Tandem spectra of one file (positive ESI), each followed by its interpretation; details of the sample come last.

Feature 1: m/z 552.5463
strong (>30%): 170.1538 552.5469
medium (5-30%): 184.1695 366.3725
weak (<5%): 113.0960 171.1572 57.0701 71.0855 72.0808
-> Likely formula C34H69N3O2 ([M+H]+, ion C34H70N3O2+). Likely class: Fatty Acyls. RT = 533 s.
Fragment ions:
- 57.0701: C4H9+
- 113.0960: C7H13O+
- 170.1538: C10H20NO+
- 184.1695: C11H22NO+
- 366.3725: C24H48NO+
- 552.5469: precursor
Candidates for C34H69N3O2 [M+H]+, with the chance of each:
- CCCCCCCCCCCCCCCCCCCC(=O)NCCCCNCCCNC(=O)CCCCCC (in silico), p=0.12
- something else, p=0.88

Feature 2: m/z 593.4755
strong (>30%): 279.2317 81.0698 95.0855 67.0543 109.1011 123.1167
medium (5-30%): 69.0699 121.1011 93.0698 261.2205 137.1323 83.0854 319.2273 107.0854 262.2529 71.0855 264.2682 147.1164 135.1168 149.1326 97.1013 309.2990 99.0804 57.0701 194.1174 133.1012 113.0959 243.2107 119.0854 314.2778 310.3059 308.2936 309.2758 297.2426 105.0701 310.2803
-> Composition C36H65O6+; not identified further. RT = 533 s.
Fragment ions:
- 57.0701: C4H9+
- 67.0543: C5H7+
- 69.0699: C5H9+
- 71.0855: C5H11+
- 81.0698: C6H9+
- 83.0854: C6H11+
- 93.0698: C7H9+
- 95.0855: C7H11+
- 97.1013: C7H13+
- 99.0804: C6H11O+
- 105.0701: C8H9+
- 107.0854: C8H11+
- 109.1011: C8H13+
- 113.0959: C7H13O+
- 119.0854: C9H11+
- 121.1011: C9H13+
- 123.1167: C9H15+
- 133.1012: C10H13+
- 135.1168: C10H15+
- 137.1323: C10H17+
- 147.1164: C11H15+
- 149.1326: C11H17+
- 243.2107: C18H27+
- 261.2205: C18H29O+
- 279.2317: C18H31O2+
- 297.2426: C18H33O3+
- 319.2273: C20H31O3+

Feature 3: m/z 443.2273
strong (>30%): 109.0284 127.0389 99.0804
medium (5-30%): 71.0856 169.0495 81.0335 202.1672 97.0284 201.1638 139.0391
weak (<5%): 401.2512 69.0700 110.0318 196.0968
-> Composition C22H35O9+; not identified further. RT = 534 s.
Fragment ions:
- 69.0700: C5H9+
- 71.0856: C5H11+
- 81.0335: C5H5O+
- 97.0284: C5H5O2+
- 99.0804: C6H11O+
- 109.0284: C6H5O2+
- 127.0389: C6H7O3+
- 139.0391: C7H7O3+
- 169.0495: C8H9O4+
- 201.1638: C15H21+

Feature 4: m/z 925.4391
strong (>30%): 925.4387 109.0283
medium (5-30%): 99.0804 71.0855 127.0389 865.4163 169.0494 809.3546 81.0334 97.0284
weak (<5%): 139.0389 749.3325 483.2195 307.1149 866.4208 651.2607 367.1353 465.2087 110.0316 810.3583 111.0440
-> Likely formula C44H70O19 ([M+Na]+, ion C44H70NaO19+). RT = 535 s.
Fragment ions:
- 71.0855: C5H11+
- 81.0334: C5H5O+
- 97.0284: C5H5O2+
- 99.0804: C6H11O+
- 109.0283: C6H5O2+
- 127.0389: C6H7O3+
- 139.0389: C7H7O3+
- 169.0494: C8H9O4+
- 307.1149: C14H20NaO6+
- 367.1353: C16H24NaO8+
- 465.2087: C22H34NaO9+
- 483.2195: C22H36NaO10+
- 651.2607: C30H44NaO14+
- 749.3325: C36H54NaO15+
- 809.3546: C38H58NaO17+
- 865.4163: C42H66NaO17+ (C2H4O2 lost)
- 925.4387: precursor

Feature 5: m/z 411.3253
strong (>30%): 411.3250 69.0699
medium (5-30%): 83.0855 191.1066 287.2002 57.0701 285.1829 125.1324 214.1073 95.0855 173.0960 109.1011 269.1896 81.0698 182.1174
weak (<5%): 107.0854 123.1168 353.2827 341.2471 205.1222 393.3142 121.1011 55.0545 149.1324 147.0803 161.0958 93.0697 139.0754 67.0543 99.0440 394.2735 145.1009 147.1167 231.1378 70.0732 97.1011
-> Likely formula C28H42O2 ([M+H]+, ion C28H43O2+). RT = 536 s.
Fragment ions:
- 55.0545: C4H7+
- 57.0701: C4H9+
- 69.0699: C5H9+
- 81.0698: C6H9+
- 83.0855: C6H11+
- 93.0697: C7H9+
- 95.0855: C7H11+
- 107.0854: C8H11+
- 109.1011: C8H13+
- 121.1011: C9H13+
- 123.1168: C9H15+
- 125.1324: C9H17+
- 147.0803: C10H11O+
- 149.1324: C11H17+
- 161.0958: C11H13O+
- 173.0960: C12H13O+
- 191.1066: C12H15O2+
- 205.1222: C13H17O2+
- 269.1896: C19H25O+
- 287.2002: C19H27O2+
- 341.2471: C23H33O2+ (C5H10 lost)
- 353.2827: C25H37O+ (C3H6O lost)
- 393.3142: C28H41O+ (H2O lost)
- 411.3250: precursor
Candidates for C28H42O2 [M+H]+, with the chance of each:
- cyathisterone, CC(C)C(C)C=CC(C)C1CCC2C3=CC(=O)C4CC(=O)CCC4(C)C3CCC21C, p=0.08
- CC(C)C(C)C=CC(C)C1CCC2C3=CC=C4CC(O)CCC4(C)C3C(=O)CC21C, p=0.04
- something else, p=0.88

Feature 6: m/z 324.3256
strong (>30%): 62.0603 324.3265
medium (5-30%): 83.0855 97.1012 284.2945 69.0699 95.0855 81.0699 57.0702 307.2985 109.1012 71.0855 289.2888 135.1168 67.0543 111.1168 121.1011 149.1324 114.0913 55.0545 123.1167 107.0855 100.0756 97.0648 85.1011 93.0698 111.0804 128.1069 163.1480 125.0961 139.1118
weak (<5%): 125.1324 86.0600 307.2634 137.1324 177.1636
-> Composition C21H42NO+; not identified further. RT = 536 s.
Fragment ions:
- 55.0545: C4H7+
- 57.0702: C4H9+
- 62.0603: C2H8NO+
- 67.0543: C5H7+
- 69.0699: C5H9+
- 71.0855: C5H11+
- 81.0699: C6H9+
- 83.0855: C6H11+
- 85.1011: C6H13+
- 86.0600: C4H8NO+
- 93.0698: C7H9+
- 95.0855: C7H11+
- 97.0648: C6H9O+
- 97.1012: C7H13+
- 100.0756: C5H10NO+
- 107.0855: C8H11+
- 109.1012: C8H13+
- 111.0804: C7H11O+
- 111.1168: C8H15+
- 114.0913: C6H12NO+
- 121.1011: C9H13+
- 123.1167: C9H15+
- 125.0961: C8H13O+
- 125.1324: C9H17+
- 128.1069: C7H14NO+
- 135.1168: C10H15+
- 137.1324: C10H17+
- 139.1118: C9H15O+
- 149.1324: C11H17+
- 163.1480: C12H19+
- 284.2945: C18H38NO+ (C3H4 lost)
- 289.2888: C21H37+ (H2O + NH3 lost)
- 307.2985: C21H39O+ (NH3 lost)
- 324.3265: precursor

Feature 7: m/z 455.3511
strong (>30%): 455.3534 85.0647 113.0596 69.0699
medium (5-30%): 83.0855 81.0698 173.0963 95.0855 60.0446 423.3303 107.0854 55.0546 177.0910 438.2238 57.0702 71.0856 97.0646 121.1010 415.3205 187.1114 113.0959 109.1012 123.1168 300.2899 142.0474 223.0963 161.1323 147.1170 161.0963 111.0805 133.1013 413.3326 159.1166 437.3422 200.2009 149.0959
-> Composition C30H47O3+; not identified further. RT = 541 s.
Fragment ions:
- 55.0546: C4H7+
- 57.0702: C4H9+
- 69.0699: C5H9+
- 71.0856: C5H11+
- 81.0698: C6H9+
- 83.0855: C6H11+
- 85.0647: C5H9O+
- 95.0855: C7H11+
- 97.0646: C6H9O+
- 107.0854: C8H11+
- 109.1012: C8H13+
- 111.0805: C7H11O+
- 113.0596: C6H9O2+
- 113.0959: C7H13O+
- 121.1010: C9H13+
- 123.1168: C9H15+
- 133.1013: C10H13+
- 147.1170: C11H15+
- 149.0959: C10H13O+
- 159.1166: C12H15+
- 161.0963: C11H13O+
- 161.1323: C12H17+
- 173.0963: C12H13O+
- 177.0910: C11H13O2+
- 187.1114: C13H15O+
- 415.3205: C27H43O3+ (C3H4 lost)
- 437.3422: C30H45O2+ (H2O lost)
- 455.3534: precursor

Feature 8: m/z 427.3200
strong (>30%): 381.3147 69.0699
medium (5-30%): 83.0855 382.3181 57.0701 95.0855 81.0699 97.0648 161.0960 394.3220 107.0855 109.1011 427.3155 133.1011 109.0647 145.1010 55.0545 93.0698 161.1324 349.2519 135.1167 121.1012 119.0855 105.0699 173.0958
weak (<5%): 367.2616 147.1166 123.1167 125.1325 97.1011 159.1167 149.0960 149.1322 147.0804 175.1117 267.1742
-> Likely formula C28H42O3 ([M+H]+, ion C28H43O3+). Likely class: Steroids and steroid derivatives. RT = 541 s.
Fragment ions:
- 55.0545: C4H7+
- 57.0701: C4H9+
- 69.0699: C5H9+
- 81.0699: C6H9+
- 83.0855: C6H11+
- 93.0698: C7H9+
- 95.0855: C7H11+
- 97.0648: C6H9O+
- 97.1011: C7H13+
- 105.0699: C8H9+
- 107.0855: C8H11+
- 109.0647: C7H9O+
- 109.1011: C8H13+
- 119.0855: C9H11+
- 121.1012: C9H13+
- 123.1167: C9H15+
- 125.1325: C9H17+
- 133.1011: C10H13+
- 135.1167: C10H15+
- 145.1010: C11H13+
- 147.0804: C10H11O+
- 147.1166: C11H15+
- 149.0960: C10H13O+
- 149.1322: C11H17+
- 159.1167: C12H15+
- 161.0960: C11H13O+
- 161.1324: C12H17+
- 173.0958: C12H13O+
- 175.1117: C12H15O+
- 267.1742: C19H23O+
- 349.2519: C25H33O+ (C3H10O2 lost)
- 381.3147: C27H41O+ (CH2O2 lost)
- 427.3155: precursor

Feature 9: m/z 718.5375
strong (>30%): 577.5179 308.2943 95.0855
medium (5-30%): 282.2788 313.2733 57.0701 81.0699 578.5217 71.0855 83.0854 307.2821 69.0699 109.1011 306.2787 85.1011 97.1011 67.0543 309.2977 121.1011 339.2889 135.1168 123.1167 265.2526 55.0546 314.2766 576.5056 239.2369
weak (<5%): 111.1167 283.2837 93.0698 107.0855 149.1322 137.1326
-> [M+H]+ of PE 34:1, C39H76NO8P (rule-based lipid annotation). RT = 543 s.
Fragment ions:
- 55.0546: C4H7+
- 57.0701: C4H9+
- 67.0543: C5H7+
- 69.0699: C5H9+
- 71.0855: C5H11+
- 81.0699: C6H9+
- 83.0854: C6H11+
- 85.1011: C6H13+
- 93.0698: C7H9+
- 95.0855: C7H11+
- 97.1011: C7H13+
- 109.1011: C8H13+
- 111.1167: C8H15+
- 121.1011: C9H13+
- 123.1167: C9H15+
- 135.1168: C10H15+
- 239.2369: C16H31O+
- 265.2526: C18H33O+
- 282.2788: C18H36NO+
- 306.2787: C20H36NO+
- 308.2943: C20H38NO+
- 313.2733: C19H37O3+
- 339.2889: C21H39O3+
- 577.5179: C37H69O4+

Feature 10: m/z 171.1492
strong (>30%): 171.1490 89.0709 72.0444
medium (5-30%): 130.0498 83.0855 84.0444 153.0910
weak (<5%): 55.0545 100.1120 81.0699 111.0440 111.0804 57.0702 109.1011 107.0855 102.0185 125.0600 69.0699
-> Likely formula C9H18N2O ([M+H]+, ion C9H19N2O+). RT = 544 s.
Fragment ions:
- 55.0545: C4H7+
- 72.0444: C3H6NO+ (C6H13N lost)
- 81.0699: C6H9+ (C3H10N2O lost)
- 83.0855: C6H11+ (C3H8N2O lost)
- 84.0444: C4H6NO+ (C5H13N lost)
- 89.0709: C3H9N2O+ (C6H10 lost)
- 100.1120: C6H14N+ (C3H5NO lost)
- 111.0804: C7H11O+ (C2H8N2 lost)
- 171.1490: precursor
Candidates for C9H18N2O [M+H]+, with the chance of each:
- 3-Cyclohexyl-1,1-dimethylurea, CN(C)C(=O)NC1CCCCC1, p=0.14
- something else, p=0.86

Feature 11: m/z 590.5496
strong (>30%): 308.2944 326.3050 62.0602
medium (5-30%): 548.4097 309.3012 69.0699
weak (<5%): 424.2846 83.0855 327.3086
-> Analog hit: Cer 36:2;O2 | [M+H-H2O]+ | delta +44.0262 | +C2H4O. (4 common, 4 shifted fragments) Ion formula C38H72NO3+. The link is tentative. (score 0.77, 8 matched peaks). RT = 545 s.
Fragment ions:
- 83.0855: C6H11+
- 308.2944: C20H38NO+
- 326.3050: C20H40NO2+

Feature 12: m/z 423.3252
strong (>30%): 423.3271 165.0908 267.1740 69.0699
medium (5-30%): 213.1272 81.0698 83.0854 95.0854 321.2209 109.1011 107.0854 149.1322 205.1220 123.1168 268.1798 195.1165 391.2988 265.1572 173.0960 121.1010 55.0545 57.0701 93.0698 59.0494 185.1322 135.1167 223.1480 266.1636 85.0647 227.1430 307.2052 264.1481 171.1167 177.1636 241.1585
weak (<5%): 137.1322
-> Best ion formula, uncertain: C29H43O2+. RT = 546 s.
Fragment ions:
- 55.0545: C4H7+
- 57.0701: C4H9+
- 59.0494: C3H7O+
- 69.0699: C5H9+
- 81.0698: C6H9+
- 83.0854: C6H11+
- 85.0647: C5H9O+
- 93.0698: C7H9+
- 95.0854: C7H11+
- 107.0854: C8H11+
- 109.1011: C8H13+
- 121.1010: C9H13+
- 123.1168: C9H15+
- 135.1167: C10H15+
- 137.1322: C10H17+
- 149.1322: C11H17+
- 165.0908: C10H13O2+
- 171.1167: C13H15+
- 173.0960: C12H13O+
- 177.1636: C13H21+
- 185.1322: C14H17+
- 195.1165: C15H15+
- 205.1220: C13H17O2+
- 213.1272: C15H17O+
- 223.1480: C17H19+
- 227.1430: C16H19O+
- 241.1585: C17H21O+
- 267.1740: C19H23O+
- 307.2052: C22H27O+
- 321.2209: C23H29O+
- 391.2988: C28H39O+ (CH4O lost)
- 423.3271: precursor

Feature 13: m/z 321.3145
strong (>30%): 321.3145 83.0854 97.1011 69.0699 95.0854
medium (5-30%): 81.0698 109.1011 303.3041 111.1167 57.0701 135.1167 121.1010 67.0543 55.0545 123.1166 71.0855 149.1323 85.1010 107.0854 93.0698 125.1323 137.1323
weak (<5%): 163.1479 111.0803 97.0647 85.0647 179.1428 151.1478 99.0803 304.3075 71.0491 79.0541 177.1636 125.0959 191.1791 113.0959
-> Composition C22H41O+; not identified further. RT = 555 s.
Fragment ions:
- 55.0545: C4H7+
- 57.0701: C4H9+
- 67.0543: C5H7+
- 69.0699: C5H9+
- 71.0491: C4H7O+
- 71.0855: C5H11+
- 79.0541: C6H7+
- 81.0698: C6H9+
- 83.0854: C6H11+
- 85.0647: C5H9O+
- 85.1010: C6H13+
- 93.0698: C7H9+
- 95.0854: C7H11+
- 97.0647: C6H9O+
- 97.1011: C7H13+
- 99.0803: C6H11O+
- 107.0854: C8H11+
- 109.1011: C8H13+
- 111.0803: C7H11O+
- 111.1167: C8H15+
- 113.0959: C7H13O+
- 121.1010: C9H13+
- 123.1166: C9H15+
- 125.0959: C8H13O+
- 125.1323: C9H17+
- 135.1167: C10H15+
- 137.1323: C10H17+
- 149.1323: C11H17+
- 151.1478: C11H19+
- 163.1479: C12H19+
- 177.1636: C13H21+
- 179.1428: C12H19O+
- 191.1791: C14H23+
- 303.3041: C22H39+ (H2O lost)
- 321.3145: precursor

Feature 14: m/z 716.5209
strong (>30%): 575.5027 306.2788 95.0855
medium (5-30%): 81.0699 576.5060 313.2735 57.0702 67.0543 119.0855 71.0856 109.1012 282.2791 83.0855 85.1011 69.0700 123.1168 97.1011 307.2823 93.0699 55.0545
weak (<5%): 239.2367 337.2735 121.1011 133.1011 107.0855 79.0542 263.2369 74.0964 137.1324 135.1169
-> Level 3: PE 34:2 | C39H74NO8P | [M+H]+. RT = 558 s.
Fragment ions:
- 55.0545: C4H7+
- 57.0702: C4H9+
- 67.0543: C5H7+
- 69.0700: C5H9+
- 71.0856: C5H11+
- 81.0699: C6H9+
- 83.0855: C6H11+
- 85.1011: C6H13+
- 93.0699: C7H9+
- 95.0855: C7H11+
- 97.1011: C7H13+
- 109.1012: C8H13+
- 119.0855: C9H11+
- 121.1011: C9H13+
- 123.1168: C9H15+
- 133.1011: C10H13+
- 239.2367: C16H31O+
- 282.2791: C18H36NO+
- 306.2788: C20H36NO+
- 313.2735: C19H37O3+
- 337.2735: C21H37O3+
- 575.5027: C37H67O4+

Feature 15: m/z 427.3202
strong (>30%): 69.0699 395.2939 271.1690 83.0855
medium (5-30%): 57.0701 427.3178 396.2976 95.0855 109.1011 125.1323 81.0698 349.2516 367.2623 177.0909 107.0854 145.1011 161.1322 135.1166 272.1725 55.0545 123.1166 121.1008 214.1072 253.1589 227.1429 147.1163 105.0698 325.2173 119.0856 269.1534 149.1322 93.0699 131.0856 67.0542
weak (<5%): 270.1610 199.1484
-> Composition C28H43O3+; not identified further. RT = 561 s.
Fragment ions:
- 55.0545: C4H7+
- 57.0701: C4H9+
- 67.0542: C5H7+
- 69.0699: C5H9+
- 81.0698: C6H9+
- 83.0855: C6H11+
- 93.0699: C7H9+
- 95.0855: C7H11+
- 105.0698: C8H9+
- 107.0854: C8H11+
- 109.1011: C8H13+
- 119.0856: C9H11+
- 121.1008: C9H13+
- 123.1166: C9H15+
- 125.1323: C9H17+
- 131.0856: C10H11+
- 135.1166: C10H15+
- 145.1011: C11H13+
- 147.1163: C11H15+
- 149.1322: C11H17+
- 161.1322: C12H17+
- 177.0909: C11H13O2+
- 199.1484: C15H19+
- 227.1429: C16H19O+
- 253.1589: C18H21O+
- 269.1534: C18H21O2+
- 271.1690: C18H23O2+
- 349.2516: C25H33O+ (C3H10O2 lost)
- 367.2623: C25H35O2+ (C3H8O lost)
- 395.2939: C27H39O2+ (CH4O lost)
- 427.3178: precursor

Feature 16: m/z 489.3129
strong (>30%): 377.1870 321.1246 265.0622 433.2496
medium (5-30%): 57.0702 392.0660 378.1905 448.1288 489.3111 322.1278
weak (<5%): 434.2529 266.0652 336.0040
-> Likely formula C29H45O4P ([M+H]+, ion C29H46O4P+). Likely class: Organic phosphoric acids and derivatives. RT = 564 s.
Fragment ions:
- 57.0702: C4H9+
- 265.0622: C13H14O4P+
- 321.1246: C17H22O4P+
- 377.1870: C21H30O4P+
- 433.2496: C25H38O4P+ (C4H8 lost)
- 489.3111: precursor
Candidates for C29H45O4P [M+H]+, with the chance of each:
- bis(2,4-ditert-butylphenyl) methyl phosphate, COP(=O)(Oc1ccc(C(C)(C)C)cc1C(C)(C)C)Oc1ccc(C(C)(C)C)cc1C(C)(C)C, p=0.30
- Cc1cc(C(C)(C)C)c(OP(=O)(O)Oc2ccc(C(C)(C)C)cc2C(C)(C)C)c(C(C)(C)C)c1 (in silico), p=0.08
- something else, p=0.62

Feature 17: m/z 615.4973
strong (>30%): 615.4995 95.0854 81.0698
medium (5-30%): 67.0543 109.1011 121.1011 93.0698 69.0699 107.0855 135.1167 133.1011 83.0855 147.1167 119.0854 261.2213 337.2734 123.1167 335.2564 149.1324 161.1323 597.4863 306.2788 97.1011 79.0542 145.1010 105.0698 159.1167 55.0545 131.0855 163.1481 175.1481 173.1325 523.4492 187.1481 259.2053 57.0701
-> Composition C39H67O5+; not identified further. RT = 564 s.
Fragment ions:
- 55.0545: C4H7+
- 57.0701: C4H9+
- 67.0543: C5H7+
- 69.0699: C5H9+
- 79.0542: C6H7+
- 81.0698: C6H9+
- 83.0855: C6H11+
- 93.0698: C7H9+
- 95.0854: C7H11+
- 97.1011: C7H13+
- 105.0698: C8H9+
- 107.0855: C8H11+
- 109.1011: C8H13+
- 119.0854: C9H11+
- 121.1011: C9H13+
- 123.1167: C9H15+
- 131.0855: C10H11+
- 133.1011: C10H13+
- 135.1167: C10H15+
- 145.1010: C11H13+
- 147.1167: C11H15+
- 149.1324: C11H17+
- 159.1167: C12H15+
- 161.1323: C12H17+
- 163.1481: C12H19+
- 173.1325: C13H17+
- 175.1481: C13H19+
- 187.1481: C14H19+
- 259.2053: C18H27O+
- 261.2213: C18H29O+
- 337.2734: C21H37O3+
- 523.4492: C36H59O2+ (C3H8O3 lost)
- 597.4863: C39H65O4+ (H2O lost)
- 615.4995: precursor

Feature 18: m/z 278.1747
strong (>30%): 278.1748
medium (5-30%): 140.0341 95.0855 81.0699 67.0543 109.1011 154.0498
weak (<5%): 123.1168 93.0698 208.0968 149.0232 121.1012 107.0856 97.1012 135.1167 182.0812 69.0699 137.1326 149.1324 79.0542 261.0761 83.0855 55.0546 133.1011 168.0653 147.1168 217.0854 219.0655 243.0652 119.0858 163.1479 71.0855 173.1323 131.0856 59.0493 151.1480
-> Likely formula C16H23NO3 ([M+H]+, ion C16H24NO3+). RT = 564 s.
Fragment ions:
- 55.0546: C4H7+
- 59.0493: C3H7O+
- 67.0543: C5H7+
- 69.0699: C5H9+
- 71.0855: C5H11+
- 79.0542: C6H7+
- 81.0699: C6H9+
- 83.0855: C6H11+
- 93.0698: C7H9+
- 95.0855: C7H11+
- 97.1012: C7H13+
- 107.0856: C8H11+
- 109.1011: C8H13+
- 119.0858: C9H11+
- 121.1012: C9H13+
- 123.1168: C9H15+
- 131.0856: C10H11+
- 133.1011: C10H13+
- 135.1167: C10H15+
- 137.1326: C10H17+
- 140.0341: C6H6NO3+
- 147.1168: C11H15+
- 149.0232: C8H5O3+
- 149.1324: C11H17+
- 151.1480: C11H19+
- 154.0498: C7H8NO3+
- 163.1479: C12H19+
- 168.0653: C8H10NO3+
- 173.1323: C13H17+
- 182.0812: C9H12NO3+ (C7H12 lost)
- 208.0968: C11H14NO3+ (C5H10 lost)
- 278.1748: precursor
Candidates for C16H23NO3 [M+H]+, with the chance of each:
- Cordypyridone B, C=CC1(C)CC(C)CC(C)C1c1c(O)ccn(O)c1=O, p=0.18
- CC1CC(C)C2c3c(ccn(O)c3=O)OC(C)C2(C)C1, p=0.08
- Asperpyridone A, COn1ccc2c(c1=O)C1C(C)CC(C)CC1C(C)O2, p=0.04
- Hypocrellutin A, CC1CC(C)C2c3c(ccn(O)c3=O)OC(C)(C1)C2C, p=0.04
- Methyl pyridoxatin, C=CC1CC(C)CC(C)C1c1c(O)ccn(OC)c1=O, p=0.03
- something else, p=0.63

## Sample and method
Species: Alternaria
Acquired on: Q Exactive
Preparation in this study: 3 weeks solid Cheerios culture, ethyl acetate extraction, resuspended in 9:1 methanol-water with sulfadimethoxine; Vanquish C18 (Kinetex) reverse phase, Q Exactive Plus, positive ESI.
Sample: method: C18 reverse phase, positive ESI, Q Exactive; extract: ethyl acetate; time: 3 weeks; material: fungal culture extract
Project: Chemical and Genetic Fungal Diversity
